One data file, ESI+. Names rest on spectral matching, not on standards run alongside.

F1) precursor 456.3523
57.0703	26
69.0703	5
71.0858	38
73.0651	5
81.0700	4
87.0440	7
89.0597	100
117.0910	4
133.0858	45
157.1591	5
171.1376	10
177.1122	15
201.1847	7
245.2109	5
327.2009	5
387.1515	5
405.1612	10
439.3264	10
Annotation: Likely formula C22H46O8 ([M+NH4]+, ion C22H50NO8+). Estimated probability 0.97. It comes off at 5.5 min.
Annotated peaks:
  439.3264 C22H47O8+
  327.2009 C14H31O8+
  245.2109 C14H29O3+
  201.1847 C12H25O2+
  177.1122 C8H17O4+
  171.1376 C10H19O2+
  157.1591 C10H21O+
  117.0910 C6H13O2+
  89.0597 C4H9O2+
  87.0440 C4H7O2+
  81.0700 C6H9+
  73.0651 C4H9O+
  71.0858 C5H11+
  69.0703 C5H9+
  57.0703 C4H9+
Ranked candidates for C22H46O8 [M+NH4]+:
  CCCCCCCCOCCOCCOCCOCCOCCOCCOCCO (37%)
  CCCCC(CC)COCCOCCOCCOCCOCCOCCOCCO (6%)
  something else (57%)

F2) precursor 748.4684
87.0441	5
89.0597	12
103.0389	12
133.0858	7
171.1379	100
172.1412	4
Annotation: Likely formula C34H66O16 ([M+NH4]+, ion C34H70NO16+). Class: Carboxylic acids and derivatives. Estimated probability 0.99. It comes off at 5.3 min.
Annotated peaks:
  171.1379 C10H19O2+
  103.0389 C4H7O3+
  89.0597 C4H9O2+
  87.0441 C4H7O2+
Ranked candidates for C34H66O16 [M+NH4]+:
  CCCCCCCC(=O)OCCOCCOCCOCCOCCOCCOCCOCCOCCOCCOCCOCCOCC(=O)O (46%)
  something else (54%)

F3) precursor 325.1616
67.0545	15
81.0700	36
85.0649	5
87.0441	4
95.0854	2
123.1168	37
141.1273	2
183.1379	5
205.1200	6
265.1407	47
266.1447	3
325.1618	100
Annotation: Likely formula C15H26O6 ([M+Na]+, ion C15H26NaO6+). Class: Carboxylic acids and derivatives. Estimated probability 1.00. It comes off at 5.1 min.
Annotated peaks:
  325.1618 precursor
  265.1407 C13H22NaO4+
  205.1200 C11H18NaO2+
  183.1379 C11H19O2+
  141.1273 C9H17O+
  123.1168 C9H15+
  95.0854 C7H11+
  87.0441 C4H7O2+
  85.0649 C5H9O+
  81.0700 C6H9+
  67.0545 C5H7+
Ranked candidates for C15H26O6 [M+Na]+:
  (3,6-diacetyloxy-2,4-dimethylheptyl) acetate, CC(=O)OCC(C)C(OC(C)=O)C(C)CC(C)OC(C)=O (5%)
  [(3R,4S,6R)-4,6-diacetyloxy-7-methyloctan-3-yl] acetate, CCC(OC(C)=O)C(CC(OC(C)=O)C(C)C)OC(C)=O (4%)
  CCCCCC(OC(C)=O)C(CCOC(C)=O)OC(C)=O (in silico) (3%)
  something else (88%)

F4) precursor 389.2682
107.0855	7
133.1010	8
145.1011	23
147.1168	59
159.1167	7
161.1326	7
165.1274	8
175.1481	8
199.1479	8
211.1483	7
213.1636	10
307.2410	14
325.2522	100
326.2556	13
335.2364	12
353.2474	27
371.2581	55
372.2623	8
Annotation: Ion formula C24H37O4+; adduct and structure open. Class: Steroids and steroid derivatives. Estimated probability 1.00. It comes off at 5.5 min.
Annotated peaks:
  371.2581 C24H35O3+
  353.2474 C24H33O2+
  335.2364 C24H31O+
  325.2522 C23H33O+
  307.2410 C23H31+
  213.1636 C16H21+
  211.1483 C16H19+
  199.1479 C15H19+
  175.1481 C13H19+
  165.1274 C11H17O+
  161.1326 C12H17+
  159.1167 C12H15+
  147.1168 C11H15+
  145.1011 C11H13+
  107.0855 C8H11+

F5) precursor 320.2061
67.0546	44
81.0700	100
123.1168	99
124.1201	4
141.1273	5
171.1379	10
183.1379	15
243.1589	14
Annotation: Ion formula C15H30NO6+; adduct and structure open. Estimated probability 1.00. It comes off at 5.1 min.
Annotated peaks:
  243.1589 C13H23O4+
  183.1379 C11H19O2+
  171.1379 C10H19O2+
  141.1273 C9H17O+
  123.1168 C9H15+
  81.0700 C6H9+
  67.0546 C5H7+

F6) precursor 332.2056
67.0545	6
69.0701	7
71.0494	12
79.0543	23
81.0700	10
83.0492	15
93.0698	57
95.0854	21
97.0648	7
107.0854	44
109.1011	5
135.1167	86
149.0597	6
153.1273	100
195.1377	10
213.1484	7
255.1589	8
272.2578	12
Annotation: Likely formula C16H26O6 ([M+NH4]+, ion C16H30NO6+). Estimated probability 0.97. It comes off at 5.4 min.
Annotated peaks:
  255.1589 C14H23O4+
  213.1484 C12H21O3+
  195.1377 C12H19O2+
  153.1273 C10H17O+
  149.0597 C9H9O2+
  135.1167 C10H15+
  109.1011 C8H13+
  107.0854 C8H11+
  97.0648 C6H9O+
  95.0854 C7H11+
  93.0698 C7H9+
  83.0492 C5H7O+
  81.0700 C6H9+
  79.0543 C6H7+
  71.0494 C4H7O+
  69.0701 C5H9+
  67.0545 C5H7+

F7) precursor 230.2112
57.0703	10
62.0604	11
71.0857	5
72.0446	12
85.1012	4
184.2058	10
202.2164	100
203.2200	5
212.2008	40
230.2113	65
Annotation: Likely formula C13H27NO2 ([M+H]+, ion C13H28NO2+). Estimated probability 0.96. It comes off at 5.5 min.
Annotated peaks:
  230.2113 precursor
  212.2008 C13H26NO+
  202.2164 C12H28NO+
  184.2058 C12H26N+
  85.1012 C6H13+
  72.0446 C3H6NO+
  71.0857 C5H11+
  62.0604 C2H8NO+
  57.0703 C4H9+

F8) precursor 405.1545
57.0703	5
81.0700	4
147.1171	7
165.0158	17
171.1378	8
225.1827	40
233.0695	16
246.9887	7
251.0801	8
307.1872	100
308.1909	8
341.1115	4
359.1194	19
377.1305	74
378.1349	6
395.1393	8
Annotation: Likely formula C16H30O8S ([M+Na]+, ion C16H30NaO8S+). Class: Fatty Acyls. Estimated probability 0.94. It comes off at 5.1 min.
Annotated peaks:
  307.1872 C16H28NaO4+
  246.9887 C6H8NaO7S+
  225.1827 C12H26NaO2+
  171.1378 C10H19O2+
  147.1171 C11H15+
  81.0700 C6H9+
  57.0703 C4H9+
Ranked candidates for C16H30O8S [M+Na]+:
  4-(2-decoxyethoxy)-4-oxo-3-sulfobutanoic acid, CCCCCCCCCCOCCOC(=O)C(CC(=O)O)S(=O)(=O)O (16%)
  CCCCCCCCCCOCCOC(=O)CC(C(=O)O)S(=O)(=O)O (in silico) (7%)
  something else (77%)

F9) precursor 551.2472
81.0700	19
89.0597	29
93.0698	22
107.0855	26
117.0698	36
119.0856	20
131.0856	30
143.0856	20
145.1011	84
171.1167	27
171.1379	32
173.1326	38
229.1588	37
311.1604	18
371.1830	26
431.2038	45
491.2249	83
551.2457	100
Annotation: Likely formula C26H40O11 ([M+Na]+, ion C26H40NaO11+). Estimated probability 0.99. It comes off at 5.3 min.
Annotated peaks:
  551.2457 precursor
  491.2249 C24H36NaO9+
  371.1830 C20H28NaO5+
  311.1604 C18H24NaO3+
  229.1588 C16H21O+
  173.1326 C13H17+
  171.1379 C10H19O2+
  171.1167 C13H15+
  145.1011 C11H13+
  143.0856 C11H11+
  131.0856 C10H11+
  119.0856 C9H11+
  117.0698 C9H9+
  107.0855 C8H11+
  93.0698 C7H9+
  89.0597 C4H9O2+
  81.0700 C6H9+

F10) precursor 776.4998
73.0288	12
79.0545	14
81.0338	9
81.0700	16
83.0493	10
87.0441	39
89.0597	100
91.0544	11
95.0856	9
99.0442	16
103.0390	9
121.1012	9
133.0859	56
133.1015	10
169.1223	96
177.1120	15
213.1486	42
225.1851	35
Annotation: Likely formula C36H70O16 ([M+NH4]+, ion C36H74NO16+). Estimated probability 0.96. It comes off at 5.0 min.
Annotated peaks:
  225.1851 C14H25O2+
  213.1486 C12H21O3+
  177.1120 C8H17O4+
  169.1223 C10H17O2+
  121.1012 C9H13+
  103.0390 C4H7O3+
  99.0442 C5H7O2+
  95.0856 C7H11+
  91.0544 C7H7+
  89.0597 C4H9O2+
  87.0441 C4H7O2+
  83.0493 C5H7O+
  81.0700 C6H9+
  81.0338 C5H5O+
  79.0545 C6H7+
  73.0288 C3H5O2+

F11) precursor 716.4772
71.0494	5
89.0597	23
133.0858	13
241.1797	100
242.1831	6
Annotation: Likely formula C34H66O14 ([M+NH4]+, ion C34H70NO14+). Estimated probability 0.99. It comes off at 5.1 min.
Annotated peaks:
  241.1797 C14H25O3+
  89.0597 C4H9O2+
  71.0494 C4H7O+

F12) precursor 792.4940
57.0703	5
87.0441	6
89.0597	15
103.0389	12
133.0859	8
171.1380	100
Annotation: Likely formula C36H70O17 ([M+NH4]+, ion C36H74NO17+). Class: Carboxylic acids and derivatives. Estimated probability 0.95. It comes off at 5.4 min.
Annotated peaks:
  171.1380 C10H19O2+
  103.0389 C4H7O3+
  89.0597 C4H9O2+
  87.0441 C4H7O2+
  57.0703 C4H9+

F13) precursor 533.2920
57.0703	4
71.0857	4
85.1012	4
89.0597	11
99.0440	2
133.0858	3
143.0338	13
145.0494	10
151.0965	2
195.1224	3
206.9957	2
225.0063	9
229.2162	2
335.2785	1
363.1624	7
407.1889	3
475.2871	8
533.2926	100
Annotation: Likely formula C24H46O11 ([M+Na]+, ion C24H46NaO11+). Estimated probability 0.91. It comes off at 5.2 min.
Annotated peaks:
  533.2926 precursor
  475.2871 C22H44NaO9+
  363.1624 C14H28NaO9+
  335.2785 C18H39O5+
  229.2162 C14H29O2+
  195.1224 C8H19O5+
  151.0965 C6H15O4+
  145.0494 C6H9O4+
  143.0338 C6H7O4+
  99.0440 C5H7O2+
  89.0597 C4H9O2+
  85.1012 C6H13+
  71.0857 C5H11+
  57.0703 C4H9+
Ranked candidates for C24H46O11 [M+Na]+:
  CCCCCCCC(=O)OCCOCCOCCOCCOCCOCCOCCOCC(=O)O (26%)
  CCCCC(CC)C(=O)OCCOCCOCCOCCOCCOCCOCCOCC(=O)O (14%)
  something else (60%)

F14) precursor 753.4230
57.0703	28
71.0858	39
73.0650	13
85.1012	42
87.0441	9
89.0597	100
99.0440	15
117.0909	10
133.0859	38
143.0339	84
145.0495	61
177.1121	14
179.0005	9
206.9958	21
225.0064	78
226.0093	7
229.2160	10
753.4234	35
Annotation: Likely formula C34H66O16 ([M+Na]+, ion C34H66NaO16+). Class: Carboxylic acids and derivatives. Another ion of the same compound would help confirm this. Estimated probability 0.92. It comes off at 5.3 min.
Annotated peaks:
  753.4234 precursor
  229.2160 C14H29O2+
  177.1121 C8H17O4+
  145.0495 C6H9O4+
  143.0339 C6H7O4+
  117.0909 C6H13O2+
  99.0440 C5H7O2+
  89.0597 C4H9O2+
  87.0441 C4H7O2+
  85.1012 C6H13+
  73.0650 C4H9O+
  71.0858 C5H11+
  57.0703 C4H9+

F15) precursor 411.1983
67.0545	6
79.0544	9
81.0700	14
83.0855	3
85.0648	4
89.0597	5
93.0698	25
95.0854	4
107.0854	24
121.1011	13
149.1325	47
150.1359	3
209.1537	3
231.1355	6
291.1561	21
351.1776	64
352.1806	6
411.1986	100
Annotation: Likely formula C19H32O8 ([M+Na]+, ion C19H32NaO8+). Estimated probability 0.99. It comes off at 5.4 min.
Annotated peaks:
  411.1986 precursor
  351.1776 C17H28NaO6+
  291.1561 C15H24NaO4+
  231.1355 C13H20NaO2+
  209.1537 C13H21O2+
  149.1325 C11H17+
  121.1011 C9H13+
  107.0854 C8H11+
  95.0854 C7H11+
  93.0698 C7H9+
  89.0597 C4H9O2+
  85.0648 C5H9O+
  83.0855 C6H11+
  81.0700 C6H9+
  79.0544 C6H7+
  67.0545 C5H7+

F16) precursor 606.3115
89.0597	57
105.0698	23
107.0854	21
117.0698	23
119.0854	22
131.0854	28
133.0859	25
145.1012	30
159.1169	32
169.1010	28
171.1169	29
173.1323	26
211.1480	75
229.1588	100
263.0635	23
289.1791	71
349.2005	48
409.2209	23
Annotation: Ion formula C28H48NO13+; adduct and structure open. Estimated probability 0.98. It comes off at 5.5 min.
Annotated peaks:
  409.2209 C22H33O7+
  349.2005 C20H29O5+
  289.1791 C18H25O3+
  263.0635 C9H13NO8+•
  229.1588 C16H21O+
  211.1480 C16H19+
  173.1323 C13H17+
  171.1169 C13H15+
  169.1010 C13H13+
  159.1169 C12H15+
  145.1012 C11H13+
  131.0854 C10H11+
  119.0854 C9H11+
  117.0698 C9H9+
  107.0854 C8H11+
  105.0698 C8H9+
  89.0597 C4H9O2+

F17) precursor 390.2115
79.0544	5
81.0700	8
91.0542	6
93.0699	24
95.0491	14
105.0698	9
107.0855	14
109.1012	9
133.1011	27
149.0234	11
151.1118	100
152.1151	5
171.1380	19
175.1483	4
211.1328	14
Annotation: Likely formula C18H28O8 ([M+NH4]+, ion C18H32NO8+). Estimated probability 0.97. It comes off at 5.1 min.
Annotated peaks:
  211.1328 C12H19O3+
  175.1483 C13H19+
  171.1380 C10H19O2+
  151.1118 C10H15O+
  149.0234 C8H5O3+
  109.1012 C8H13+
  107.0855 C8H11+
  105.0698 C8H9+
  95.0491 C6H7O+
  93.0699 C7H9+
  91.0542 C7H7+
  81.0700 C6H9+
  79.0544 C6H7+

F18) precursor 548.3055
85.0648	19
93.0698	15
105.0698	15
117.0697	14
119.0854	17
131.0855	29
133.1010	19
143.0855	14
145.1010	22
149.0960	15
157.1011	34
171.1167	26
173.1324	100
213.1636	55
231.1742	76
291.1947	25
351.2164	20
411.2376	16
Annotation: Likely formula C26H42O11 ([M+NH4]+, ion C26H46NO11+). Estimated probability 0.95. It comes off at 5.4 min.
Annotated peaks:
  411.2376 C22H35O7+
  351.2164 C20H31O5+
  291.1947 C18H27O3+
  231.1742 C16H23O+
  213.1636 C16H21+
  173.1324 C13H17+
  171.1167 C13H15+
  157.1011 C12H13+
  149.0960 C10H13O+
  145.1010 C11H13+
  143.0855 C11H11+
  131.0855 C10H11+
  119.0854 C9H11+
  117.0697 C9H9+
  105.0698 C8H9+
  93.0698 C7H9+
  85.0648 C5H9O+

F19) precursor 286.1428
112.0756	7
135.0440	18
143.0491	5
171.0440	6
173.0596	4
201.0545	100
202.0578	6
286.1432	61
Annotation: [M+H]+ of Piperine (C17H19NO3); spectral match. O=C(C=CC=Cc1ccc2c(c1)OCO2)N1CCCCC1. Belongs to Alkaloids and derivatives. It comes off at 5.3 min.
Annotated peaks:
  286.1432 precursor
  201.0545 C12H9O3+
  173.0596 C11H9O2+
  171.0440 C11H7O2+
  143.0491 C10H7O+
  135.0440 C8H7O2+
  112.0756 C6H10NO+

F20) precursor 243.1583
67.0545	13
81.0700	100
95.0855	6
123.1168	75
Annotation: Likely formula C13H22O4 ([M+H]+, ion C13H23O4+). Estimated probability 0.94. It comes off at 5.2 min.
Annotated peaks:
  123.1168 C9H15+
  95.0855 C7H11+
  81.0700 C6H9+
  67.0545 C5H7+

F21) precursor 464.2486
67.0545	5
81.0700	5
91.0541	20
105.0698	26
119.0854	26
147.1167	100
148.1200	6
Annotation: Likely formula C21H34O10 ([M+NH4]+, ion C21H38NO10+). Class: Carboxylic acids and derivatives. Estimated probability 0.95. It comes off at 5.1 min.
Annotated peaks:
  147.1167 C11H15+
  119.0854 C9H11+
  105.0698 C8H9+
  91.0541 C7H7+
  81.0700 C6H9+
  67.0545 C5H7+

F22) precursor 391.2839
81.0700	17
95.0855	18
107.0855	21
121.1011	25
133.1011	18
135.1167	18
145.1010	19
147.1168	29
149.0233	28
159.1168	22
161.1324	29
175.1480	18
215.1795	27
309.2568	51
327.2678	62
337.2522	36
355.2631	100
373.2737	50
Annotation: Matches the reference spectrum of 12-Ketolithocholic acid. Formula C24H38O4, ion [M+H]+, structure C1CC(O)CC2CCC3C(CC(=O)C4(C)C(C(C)CCC(=O)O)CCC34)C12C. Belongs to Steroids and steroid derivatives. It comes off at 5.2 min.
Annotated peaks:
  373.2737 C24H37O3+
  355.2631 C24H35O2+
  337.2522 C24H33O+
  327.2678 C23H35O+
  309.2568 C23H33+
  215.1795 C16H23+
  175.1480 C13H19+
  161.1324 C12H17+
  159.1168 C12H15+
  147.1168 C11H15+
  145.1010 C11H13+
  135.1167 C10H15+
  121.1011 C9H13+
  107.0855 C8H11+
  95.0855 C7H11+

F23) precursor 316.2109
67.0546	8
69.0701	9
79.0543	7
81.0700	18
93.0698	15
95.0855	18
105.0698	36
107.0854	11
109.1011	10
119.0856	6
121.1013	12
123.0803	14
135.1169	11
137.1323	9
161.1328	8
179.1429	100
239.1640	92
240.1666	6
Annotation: Likely formula C16H26O5 ([M+NH4]+, ion C16H30NO5+). Estimated probability 0.97. It comes off at 5.4 min.
Annotated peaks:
  239.1640 C14H23O3+
  179.1429 C12H19O+
  161.1328 C12H17+
  137.1323 C10H17+
  135.1169 C10H15+
  123.0803 C8H11O+
  121.1013 C9H13+
  119.0856 C9H11+
  109.1011 C8H13+
  107.0854 C8H11+
  105.0698 C8H9+
  95.0855 C7H11+
  93.0698 C7H9+
  81.0700 C6H9+
  79.0543 C6H7+
  69.0701 C5H9+
  67.0546 C5H7+

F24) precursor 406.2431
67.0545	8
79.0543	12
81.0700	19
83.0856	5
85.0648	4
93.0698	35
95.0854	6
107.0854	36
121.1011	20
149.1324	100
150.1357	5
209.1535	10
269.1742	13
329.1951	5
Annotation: Likely formula C19H32O8 ([M+NH4]+, ion C19H36NO8+). Class: Carboxylic acids and derivatives. Estimated probability 1.00. It comes off at 5.4 min.
Annotated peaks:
  329.1951 C17H29O6+
  269.1742 C15H25O4+
  209.1535 C13H21O2+
  149.1324 C11H17+
  121.1011 C9H13+
  107.0854 C8H11+
  95.0854 C7H11+
  93.0698 C7H9+
  85.0648 C5H9O+
  83.0856 C6H11+
  81.0700 C6H9+
  79.0543 C6H7+
  67.0545 C5H7+

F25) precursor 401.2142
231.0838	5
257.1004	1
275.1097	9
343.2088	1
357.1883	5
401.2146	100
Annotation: Likely formula C18H34O8 ([M+Na]+, ion C18H34NaO8+). Estimated probability 0.99. It comes off at 5.2 min.
Annotated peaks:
  401.2146 precursor
  357.1883 C16H30NaO7+
  343.2088 C16H32NaO6+
  275.1097 C10H20NaO7+
  257.1004 C10H18NaO6+
  231.0838 C8H16NaO6+
Ranked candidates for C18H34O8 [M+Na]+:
  CCCCCCCC(=O)OCCOCCOCCOCCOCC(=O)O (48%)
  CCCCC(CC)C(=O)OCCOCCOCCOCCOCC(=O)O (25%)
  something else (27%)

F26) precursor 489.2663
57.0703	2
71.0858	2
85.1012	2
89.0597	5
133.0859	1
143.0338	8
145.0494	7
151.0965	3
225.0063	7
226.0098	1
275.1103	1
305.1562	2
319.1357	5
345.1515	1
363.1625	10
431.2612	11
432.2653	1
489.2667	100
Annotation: Likely formula C22H42O10 ([M+Na]+, ion C22H42NaO10+). Estimated probability 0.95. It comes off at 5.2 min.
Annotated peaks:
  489.2667 precursor
  431.2612 C20H40NaO8+
  363.1625 C14H28NaO9+
  345.1515 C14H26NaO8+
  319.1357 C12H24NaO8+
  305.1562 C12H26NaO7+
  275.1103 C10H20NaO7+
  151.0965 C6H15O4+
  145.0494 C6H9O4+
  143.0338 C6H7O4+
  89.0597 C4H9O2+
  85.1012 C6H13+
  71.0858 C5H11+
  57.0703 C4H9+
Ranked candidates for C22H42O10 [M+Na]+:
  CCCCCCCC(=O)OCCOCCOCCOCCOCCOCCOCC(=O)O (41%)
  CCCCC(CC)C(=O)OCCOCCOCCOCCOCCOCCOCC(=O)O (30%)
  something else (29%)

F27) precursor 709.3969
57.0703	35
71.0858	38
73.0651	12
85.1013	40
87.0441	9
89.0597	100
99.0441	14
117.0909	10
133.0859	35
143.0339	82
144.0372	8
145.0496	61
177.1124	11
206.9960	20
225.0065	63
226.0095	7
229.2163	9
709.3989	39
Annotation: Likely formula C32H62O15 ([M+Na]+, ion C32H62NaO15+). Class: Carboxylic acids and derivatives. Another ion of the same compound would help confirm this. Estimated probability 0.93. It comes off at 5.3 min.
Annotated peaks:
  709.3989 precursor
  229.2163 C14H29O2+
  177.1124 C8H17O4+
  145.0496 C6H9O4+
  143.0339 C6H7O4+
  117.0909 C6H13O2+
  99.0441 C5H7O2+
  89.0597 C4H9O2+
  87.0441 C4H7O2+
  85.1013 C6H13+
  73.0651 C4H9O+
  71.0858 C5H11+
  57.0703 C4H9+

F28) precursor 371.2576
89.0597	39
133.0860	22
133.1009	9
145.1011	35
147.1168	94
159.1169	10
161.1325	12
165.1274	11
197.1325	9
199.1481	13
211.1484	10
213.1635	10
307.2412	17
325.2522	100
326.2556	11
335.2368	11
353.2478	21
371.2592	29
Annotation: Ion formula C24H35O3+; adduct and structure open. Possibly formed in the source. Estimated probability 1.00. It comes off at 5.5 min.
Annotated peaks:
  371.2592 precursor
  353.2478 C24H33O2+
  335.2368 C24H31O+
  325.2522 C23H33O+
  307.2412 C23H31+
  213.1635 C16H21+
  211.1484 C16H19+
  199.1481 C15H19+
  197.1325 C15H17+
  165.1274 C11H17O+
  161.1325 C12H17+
  159.1169 C12H15+
  147.1168 C11H15+
  145.1011 C11H13+

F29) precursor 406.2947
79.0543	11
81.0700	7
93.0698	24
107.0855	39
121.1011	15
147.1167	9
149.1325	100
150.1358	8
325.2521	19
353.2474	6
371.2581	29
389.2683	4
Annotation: Ion formula C24H40NO4+; adduct and structure open. Estimated probability 1.00. It comes off at 5.5 min.
Annotated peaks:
  389.2683 C24H37O4+
  371.2581 C24H35O3+
  353.2474 C24H33O2+
  325.2521 C23H33O+
  149.1325 C11H17+
  147.1167 C11H15+
  121.1011 C9H13+
  107.0855 C8H11+
  93.0698 C7H9+
  81.0700 C6H9+
  79.0543 C6H7+

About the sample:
Sample origin: Homo sapiens
Mass spectrometer: Q Exactive
Study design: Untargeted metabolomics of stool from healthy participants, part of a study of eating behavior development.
This injection: material: stool; clinical group: healthy; extract: ethanol-water (9:1); method: C18 RP-UHPLC, Q Exactive, positive mode
Study: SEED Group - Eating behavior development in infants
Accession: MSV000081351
